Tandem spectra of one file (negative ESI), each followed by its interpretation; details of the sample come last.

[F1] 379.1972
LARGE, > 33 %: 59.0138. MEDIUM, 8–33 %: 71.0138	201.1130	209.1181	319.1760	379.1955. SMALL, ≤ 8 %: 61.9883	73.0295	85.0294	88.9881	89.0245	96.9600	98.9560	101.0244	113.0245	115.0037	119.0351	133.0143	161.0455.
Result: Level 3: related to the [M+CH3COO]- ion of 2-(hydroxymethyl)-6-[[(1R,4S)-2,2,4-trimethyl-3-oxabicyclo[2.2.2]octan-5-yl]oxy]oxane-3,4,5-triol, CC1(C)OC2(C)CCC1CC2OC1OC(CO)C(O)C(O)C1O, with -C (-12.0000 Da). Ion C17H31O9-, neutral C15H28O7. The scaffold is a hypothesis. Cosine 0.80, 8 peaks. Collision energy 27.5.
Peaks:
  59.0138 = C2H3O2-
  71.0138 = C3H3O2-
  73.0295 = C3H5O2-
  85.0294 = C4H5O2-
  89.0245 = C3H5O3-
  101.0244 = C4H5O3-
  113.0245 = C5H5O3-
  161.0455 = C6H9O5-
  379.1955 = precursor

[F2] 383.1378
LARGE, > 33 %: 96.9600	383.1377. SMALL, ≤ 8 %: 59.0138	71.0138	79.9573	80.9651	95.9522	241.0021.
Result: Likely formula C15H28O9S ([M-H]-, ion C15H27O9S-). Collision energy 27.5.
Peaks:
  96.9600 = HO4S-
  383.1377 = precursor

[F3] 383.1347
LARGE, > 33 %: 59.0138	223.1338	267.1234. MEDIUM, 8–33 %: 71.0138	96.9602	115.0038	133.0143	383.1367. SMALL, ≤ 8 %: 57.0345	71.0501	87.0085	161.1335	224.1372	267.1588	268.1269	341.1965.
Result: The ion is C18H23O9-. Collision energy 27.5.
Peaks:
  57.0345 = C3H5O-
  59.0138 = C2H3O2-
  71.0138 = C3H3O2-
  115.0038 = C4H3O4-
  133.0143 = C4H5O5-
  223.1338 = C13H19O3-
  383.1367 = precursor

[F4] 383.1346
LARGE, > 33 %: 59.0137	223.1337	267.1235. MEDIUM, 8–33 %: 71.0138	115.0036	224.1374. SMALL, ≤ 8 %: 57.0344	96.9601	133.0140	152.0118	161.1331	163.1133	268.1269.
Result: Likely formula C18H24O9 ([M-H]-, ion C18H23O9-). Collision energy 27.5.
Peaks:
  59.0137 = C2H3O2-
  71.0138 = C3H3O2-
  115.0036 = C4H3O4-
  133.0140 = C4H5O5-
  223.1337 = C13H19O3-

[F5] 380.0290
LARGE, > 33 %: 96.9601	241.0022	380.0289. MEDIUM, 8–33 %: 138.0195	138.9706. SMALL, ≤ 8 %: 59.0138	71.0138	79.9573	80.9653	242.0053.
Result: Likely formula C12H15NO11S ([M-H]-, ion C12H14NO11S-). Collision energy 27.5.
Possible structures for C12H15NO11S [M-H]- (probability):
  10% O=[N+]([O-])c1ccc(OC2OC(COS(=O)(=O)O)C(O)C(O)C2O)cc1
  3% O=[N+]([O-])c1ccccc1OC1OC(COS(=O)(=O)O)C(O)C(O)C1O (in silico)
  87% none of these
Peaks:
  96.9601 = HO4S-
  138.0195 = C6H4NO3-
  138.9706 = C2H3O5S-
  241.0022 = C6H9O8S-
  380.0289 = precursor

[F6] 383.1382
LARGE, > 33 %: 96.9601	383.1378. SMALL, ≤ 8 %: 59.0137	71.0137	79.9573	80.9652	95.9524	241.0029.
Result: Likely formula C15H28O9S ([M-H]-, ion C15H27O9S-). Collision energy 27.5.
Peaks:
  96.9601 = HO4S-
  241.0029 = C6H9O8S-
  383.1378 = precursor

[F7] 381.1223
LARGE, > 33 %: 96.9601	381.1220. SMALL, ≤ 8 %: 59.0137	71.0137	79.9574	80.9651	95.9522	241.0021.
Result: Likely formula C15H26O9S ([M-H]-, ion C15H25O9S-). Collision energy 27.5.
Peaks:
  96.9601 = HO4S-
  241.0021 = C6H9O8S-
  381.1220 = precursor

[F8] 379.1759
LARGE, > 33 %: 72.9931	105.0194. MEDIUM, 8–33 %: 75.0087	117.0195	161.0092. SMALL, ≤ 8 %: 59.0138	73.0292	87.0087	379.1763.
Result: Tentative composition C20H27O7-. Collision energy 27.5.
Possible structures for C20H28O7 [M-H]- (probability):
  11% CCCCCC(=Cc1ccccc1)COC1OC(C(=O)O)C(O)C(O)C1O
  89% none of these
Peaks:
  59.0138 = C2H3O2-
  72.9931 = C2HO3-
  75.0087 = C2H3O3-
  87.0087 = C3H3O3-
  105.0194 = C3H5O4-
  117.0195 = C4H5O4-
  161.0092 = C5H5O6-
  379.1763 = precursor

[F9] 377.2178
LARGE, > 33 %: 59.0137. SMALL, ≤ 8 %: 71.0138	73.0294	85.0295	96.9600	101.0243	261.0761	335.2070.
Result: Likely formula C18H34O8 ([M-H]-, ion C18H33O8-). Collision energy 27.5.
Peaks:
  59.0137 = C2H3O2-
  71.0138 = C3H3O2-
  101.0243 = C4H5O3-

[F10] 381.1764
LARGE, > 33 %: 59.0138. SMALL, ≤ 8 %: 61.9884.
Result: The ion is C16H29O10-. Collision energy 27.5.
Peaks:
  59.0138 = C2H3O2-

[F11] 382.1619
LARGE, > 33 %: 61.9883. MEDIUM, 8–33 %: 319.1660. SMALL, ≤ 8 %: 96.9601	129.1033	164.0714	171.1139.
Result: No confident match or formula. Collision energy 27.5.

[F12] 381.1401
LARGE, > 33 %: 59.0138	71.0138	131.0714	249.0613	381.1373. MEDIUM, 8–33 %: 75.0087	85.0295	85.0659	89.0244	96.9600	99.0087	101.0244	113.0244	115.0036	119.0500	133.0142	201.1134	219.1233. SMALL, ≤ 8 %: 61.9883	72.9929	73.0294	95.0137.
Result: The ion is C15H25O11-. Collision energy 27.5.
Peaks:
  59.0138 = C2H3O2-
  71.0138 = C3H3O2-
  72.9929 = C2HO3-
  73.0294 = C3H5O2-
  75.0087 = C2H3O3-
  85.0295 = C4H5O2-
  85.0659 = C5H9O-
  89.0244 = C3H5O3-
  95.0137 = C5H3O2-
  99.0087 = C4H3O3-
  101.0244 = C4H5O3-
  113.0244 = C5H5O3-
  115.0036 = C4H3O4-
  119.0500 = C8H7O-
  131.0714 = C6H11O3-
  133.0142 = C4H5O5-
  201.1134 = C10H17O4-
  249.0613 = C9H13O8-
  381.1373 = precursor

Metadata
Organism listed for the study: Solanum nigrum
Instrument: Q Exactive
Study: Reference metabolome of Solanum nigrum, several tissues, redundant spectra removed
